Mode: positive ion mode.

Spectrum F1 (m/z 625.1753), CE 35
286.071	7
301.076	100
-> Composition C28H33O16+; not identified further. Class: Flavonoids. (p = 0.90). Retention time: 2047 s.
Annotated peaks: m/z 301.076 C9H17O11+
Possible structures (probability): Peonidin-3,5-O-di-beta-glucoside, COc1cc(-c2[o+]c3cc(O)cc(OC4OC(CO)C(O)C(O)C4O)c3cc2OC2OC(CO)C(O)C(O)C2O)ccc1O as [M]+ 0.18 | COc1cc(-c2[o+]c3cc(O)cc(O)c3cc2OC2OC(CO)C(O)C(O)C2OC2OC(CO)C(O)C(O)C2O)ccc1O as [M]+ 0.05 | COc1cc(-c2[o+]c3cc(O)cc(O)c3cc2OC2OC(COC3OC(CO)C(O)C(O)C3O)C(O)C(O)C2O)ccc1O as [M]+ 0.04 | COc1cc(-c2[o+]c3cc(O)cc(O)c3cc2OC2OC(CO)C(OC3OC(CO)C(O)C(O)C3O)C(O)C2O)ccc1O as [M]+ 0.04 | COc1cc(O)c2c(=O)cc(-c3ccc(OC4OC(COC5OC(CO)C(O)C(O)C5O)C(O)C(O)C4O)c(O)c3)oc2c1 as [M+H]+ 0.03 | something else 0.66

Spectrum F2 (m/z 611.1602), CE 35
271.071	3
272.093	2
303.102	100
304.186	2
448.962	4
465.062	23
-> Composition C27H31O16+; not identified further. (p = 0.91). Retention time: 2529 s.
Annotated peaks: m/z 303.102 C20H15O3+

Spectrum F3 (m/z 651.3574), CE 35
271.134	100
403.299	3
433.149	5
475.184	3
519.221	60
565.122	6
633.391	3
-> C34H45F2N8O3+ fits the precursor and fragments; [M+H]+ of C34H44F2N8O3. Structure not assigned. Retention time: 4130 s.
Annotated peaks: m/z 519.221 C29H29F2N4O3+ | m/z 271.134 C17H19O3+

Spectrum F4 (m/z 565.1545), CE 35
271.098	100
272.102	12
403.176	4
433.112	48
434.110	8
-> Composition C26H29O14+; not identified further. (p = 0.91). Retention time: 2719 s.
Annotated peaks: m/z 433.112 C21H21O10+ | m/z 403.176 C22H27O7+ | m/z 271.098 C16H15O4+

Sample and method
Listed for the study as a whole: Petroselinum crispum, blank sample
Mass spectrometer: LTQ-FT (Thermo Fisher Scientific)
Run details: cultivar: Paramount; treatment: cultivation shelf grown, 15N labeled; tissue: shoot
Project: LC-MS analysis of parsley
